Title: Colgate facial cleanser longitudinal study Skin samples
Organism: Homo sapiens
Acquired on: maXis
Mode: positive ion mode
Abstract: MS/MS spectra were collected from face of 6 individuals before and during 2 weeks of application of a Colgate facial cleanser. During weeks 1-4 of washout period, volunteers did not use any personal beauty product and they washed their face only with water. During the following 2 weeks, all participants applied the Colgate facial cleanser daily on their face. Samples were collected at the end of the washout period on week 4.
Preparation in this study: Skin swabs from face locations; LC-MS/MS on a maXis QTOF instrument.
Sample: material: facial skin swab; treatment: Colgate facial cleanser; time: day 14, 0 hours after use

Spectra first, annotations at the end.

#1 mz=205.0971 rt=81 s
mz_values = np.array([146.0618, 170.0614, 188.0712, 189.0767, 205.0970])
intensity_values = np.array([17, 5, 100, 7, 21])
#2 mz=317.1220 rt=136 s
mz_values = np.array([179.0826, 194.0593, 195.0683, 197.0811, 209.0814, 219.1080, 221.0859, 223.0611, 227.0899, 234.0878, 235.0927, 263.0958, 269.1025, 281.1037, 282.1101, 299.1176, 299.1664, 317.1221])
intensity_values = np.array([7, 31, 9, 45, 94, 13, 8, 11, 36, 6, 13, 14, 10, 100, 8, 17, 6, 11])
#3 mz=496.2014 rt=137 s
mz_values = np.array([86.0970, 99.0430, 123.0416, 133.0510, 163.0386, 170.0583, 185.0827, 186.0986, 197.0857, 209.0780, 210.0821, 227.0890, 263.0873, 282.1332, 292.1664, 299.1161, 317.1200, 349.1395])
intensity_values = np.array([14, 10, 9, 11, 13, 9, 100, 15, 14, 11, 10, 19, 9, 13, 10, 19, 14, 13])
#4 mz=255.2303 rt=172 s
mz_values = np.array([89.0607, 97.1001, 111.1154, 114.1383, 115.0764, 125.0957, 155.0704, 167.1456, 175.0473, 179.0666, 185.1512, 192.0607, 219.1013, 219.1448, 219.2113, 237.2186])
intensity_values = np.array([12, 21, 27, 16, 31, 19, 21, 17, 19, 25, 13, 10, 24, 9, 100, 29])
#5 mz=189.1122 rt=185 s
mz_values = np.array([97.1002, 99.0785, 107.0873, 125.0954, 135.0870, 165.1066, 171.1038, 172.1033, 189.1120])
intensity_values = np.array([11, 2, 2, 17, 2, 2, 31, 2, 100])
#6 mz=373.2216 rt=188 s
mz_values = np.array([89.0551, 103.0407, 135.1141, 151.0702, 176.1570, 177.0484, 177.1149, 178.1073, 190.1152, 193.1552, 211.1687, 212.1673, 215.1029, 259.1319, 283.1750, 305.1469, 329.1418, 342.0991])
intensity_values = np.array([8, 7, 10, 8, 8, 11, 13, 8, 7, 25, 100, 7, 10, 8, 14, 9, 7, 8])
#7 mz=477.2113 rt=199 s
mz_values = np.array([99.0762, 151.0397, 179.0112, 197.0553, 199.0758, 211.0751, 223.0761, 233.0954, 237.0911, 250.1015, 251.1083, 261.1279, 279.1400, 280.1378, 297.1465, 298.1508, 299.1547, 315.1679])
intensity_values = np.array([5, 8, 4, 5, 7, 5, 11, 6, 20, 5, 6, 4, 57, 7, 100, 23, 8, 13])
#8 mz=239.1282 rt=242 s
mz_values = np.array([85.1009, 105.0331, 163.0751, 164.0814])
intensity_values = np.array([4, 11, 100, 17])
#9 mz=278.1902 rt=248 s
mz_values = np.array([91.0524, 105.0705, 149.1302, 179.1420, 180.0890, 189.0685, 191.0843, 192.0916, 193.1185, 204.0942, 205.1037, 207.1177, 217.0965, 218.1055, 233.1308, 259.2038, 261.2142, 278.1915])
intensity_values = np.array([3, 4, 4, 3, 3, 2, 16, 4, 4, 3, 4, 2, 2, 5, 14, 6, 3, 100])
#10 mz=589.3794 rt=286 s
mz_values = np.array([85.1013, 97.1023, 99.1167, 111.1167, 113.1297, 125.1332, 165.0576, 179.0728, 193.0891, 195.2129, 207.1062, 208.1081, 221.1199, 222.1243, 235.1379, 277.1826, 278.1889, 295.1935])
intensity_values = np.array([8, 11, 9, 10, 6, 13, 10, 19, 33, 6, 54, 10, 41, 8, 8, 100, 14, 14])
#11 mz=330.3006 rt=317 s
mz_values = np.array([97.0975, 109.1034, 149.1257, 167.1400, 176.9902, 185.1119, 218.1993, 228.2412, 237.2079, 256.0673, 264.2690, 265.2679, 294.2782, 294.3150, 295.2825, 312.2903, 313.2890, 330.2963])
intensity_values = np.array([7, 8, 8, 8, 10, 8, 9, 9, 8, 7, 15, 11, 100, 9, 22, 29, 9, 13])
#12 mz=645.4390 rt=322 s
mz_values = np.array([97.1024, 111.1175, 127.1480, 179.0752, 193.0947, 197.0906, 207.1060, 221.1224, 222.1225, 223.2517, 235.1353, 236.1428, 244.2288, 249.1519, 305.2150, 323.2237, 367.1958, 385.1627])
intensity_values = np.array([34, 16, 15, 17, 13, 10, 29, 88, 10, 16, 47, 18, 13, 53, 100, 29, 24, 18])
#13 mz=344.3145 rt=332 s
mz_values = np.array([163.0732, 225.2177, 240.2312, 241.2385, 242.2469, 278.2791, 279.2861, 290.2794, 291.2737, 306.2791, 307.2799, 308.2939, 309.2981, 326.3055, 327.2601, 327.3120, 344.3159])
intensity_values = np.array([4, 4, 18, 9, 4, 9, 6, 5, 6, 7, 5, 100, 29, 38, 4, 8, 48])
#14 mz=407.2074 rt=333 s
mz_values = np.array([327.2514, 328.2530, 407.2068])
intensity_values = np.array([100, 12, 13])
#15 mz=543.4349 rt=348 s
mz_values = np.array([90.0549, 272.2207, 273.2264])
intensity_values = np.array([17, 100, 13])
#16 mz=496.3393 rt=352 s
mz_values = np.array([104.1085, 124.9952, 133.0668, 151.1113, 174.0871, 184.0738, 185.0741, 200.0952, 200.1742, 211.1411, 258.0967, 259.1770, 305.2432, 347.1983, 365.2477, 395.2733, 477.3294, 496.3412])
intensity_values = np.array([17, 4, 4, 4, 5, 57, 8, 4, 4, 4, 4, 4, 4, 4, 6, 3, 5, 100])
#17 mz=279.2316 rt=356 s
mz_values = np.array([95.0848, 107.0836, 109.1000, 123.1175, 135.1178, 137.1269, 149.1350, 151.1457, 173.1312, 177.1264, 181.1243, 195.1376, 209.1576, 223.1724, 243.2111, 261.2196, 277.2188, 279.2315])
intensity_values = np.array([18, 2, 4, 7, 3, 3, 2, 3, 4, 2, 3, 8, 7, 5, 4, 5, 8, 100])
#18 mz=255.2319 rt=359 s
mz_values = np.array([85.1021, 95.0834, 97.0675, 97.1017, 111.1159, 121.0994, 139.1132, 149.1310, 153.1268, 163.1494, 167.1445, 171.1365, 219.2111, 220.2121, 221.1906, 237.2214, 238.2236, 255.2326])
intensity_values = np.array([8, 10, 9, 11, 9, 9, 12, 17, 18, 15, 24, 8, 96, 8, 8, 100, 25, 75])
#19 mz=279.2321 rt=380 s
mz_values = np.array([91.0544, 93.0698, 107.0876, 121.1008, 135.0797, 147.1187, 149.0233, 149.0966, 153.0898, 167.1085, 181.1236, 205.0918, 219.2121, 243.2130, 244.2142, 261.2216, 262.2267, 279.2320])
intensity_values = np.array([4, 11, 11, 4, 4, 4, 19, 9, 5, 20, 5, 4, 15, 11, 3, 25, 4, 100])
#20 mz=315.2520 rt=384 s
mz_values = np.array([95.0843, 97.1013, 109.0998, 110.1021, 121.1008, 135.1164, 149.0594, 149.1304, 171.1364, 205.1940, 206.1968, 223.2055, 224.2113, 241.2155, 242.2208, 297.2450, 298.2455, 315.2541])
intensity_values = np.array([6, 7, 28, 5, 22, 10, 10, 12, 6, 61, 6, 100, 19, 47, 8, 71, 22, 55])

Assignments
1 (205.0971): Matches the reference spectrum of Tryptophan. Formula C11H12N2O2, ion [M+H]+, structure NC(Cc1c[nH]c2ccccc12)C(=O)O. Ambiguous: O=C(O)CNCc1c[nH]c2ccccc12 fits too.
2 (317.1220): Likely formula C14H20O8 ([M+H]+, ion C14H21O8+). (p = 0.93)
3 (496.2014): Ion formula C20H34NO13+; adduct and structure open.
4 (255.2303): Fragment formulas: 219.2113 C16H27+, 115.0764 C6H11O2+. Likely formula C16H30O2 ([M+H]+, ion C16H31O2+). (p = 0.91).
Chance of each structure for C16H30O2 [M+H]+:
- 5-Dodecyldihydro-2(3H)-furanone, CCCCCCCCCCCCC1CCC(=O)O1: 0.12
- 5-hexadecanolide, CCCCCCCCCCCC1CCCC(=O)O1: 0.07
- 16-Hexadecanolide, O=C1CCCCCCCCCCCCCCCO1: 0.03
- other: 0.78
5 (189.1122): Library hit: Azelaic acid; C9H16O4; [M+H]+; C(CCCCCCC(=O)O)C(=O)O. Lipid shorthand: FA 9:1;O2.
6 (373.2216): Main product ions: 283.1750 C12H27O7+, 259.1319 C16H19O3+, 211.1687 C13H23O2+. Likely formula C19H32O7 ([M+H]+, ion C19H33O7+). (p = 0.91)
7 (477.2113): Likely formula C25H32O9 ([M+H]+, ion C25H33O9+).
8 (239.1282): Likely formula C13H18O4 ([M+H]+, ion C13H19O4+).
Chance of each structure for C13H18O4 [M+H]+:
- 1-(2-hydroxypropoxy)propan-2-yl benzoate, CC(O)COCC(C)OC(=O)c1ccccc1: 0.30
- 3-(3-hydroxypropoxy)propyl benzoate, O=C(OCCCOCCCO)c1ccccc1: 0.12
- 2-(2-hydroxypropoxy)propyl benzoate, CC(O)COC(C)COC(=O)c1ccccc1: 0.06
- 1-(1-hydroxypropan-2-yloxy)propan-2-yl benzoate, CC(CO)OCC(C)OC(=O)c1ccccc1: 0.06
- 2-(1-hydroxypropan-2-yloxy)propyl benzoate, CC(CO)OC(C)COC(=O)c1ccccc1: 0.03
- other: 0.43
9 (278.1902): Ion formula C20H24N+; adduct and structure open.
10 (589.3794): Ion formula C28H61O8S2+; adduct and structure open.
11 (330.3006): Fragment formulas: 312.2903 C19H38NO2+, 294.2782 C19H36NO+. Ion formula C19H40NO3+; adduct and structure open. (p = 0.97)
12 (645.4390): Ion formula C32H69O8S2+; adduct and structure open.
13 (344.3145): Main product ions: 326.3055 C20H40NO2+, 308.2939 C20H38NO+, 240.2312 C15H30NO+. Likely formula C20H41NO3 ([M+H]+, ion C20H42NO3+). (p = 0.95)
14 (407.2074): Likely formula C17H36O7S ([M+Na]+, ion C17H36NaO7S+). Class: Organic sulfuric acids and derivatives.
Chance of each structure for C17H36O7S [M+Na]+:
- 2-[2-(2-undecoxyethoxy)ethoxy]ethyl hydrogen sulfate, CCCCCCCCCCCOCCOCCOCCOS(=O)(=O)O: 0.45
- other: 0.55
15 (543.4349): Ion formula C30H59N2O6+; adduct and structure open.
16 (496.3393): Ion formula C24H51NO7P+; adduct and structure open. Class: Glycerophospholipids.
17 (279.2316): Ion formula C18H31O2+; adduct and structure open.
18 (255.2319): Ion formula C16H31O2+; adduct and structure open. (p = 1.00)
19 (279.2321): Fragment formulas: 261.2216 C18H29O+, 219.2121 C16H27+, 93.0698 C7H9+. Ion formula C18H31O2+; adduct and structure open. (p = 1.00)
20 (315.2520): Likely formula C18H34O4 ([M+H]+, ion C18H35O4+).
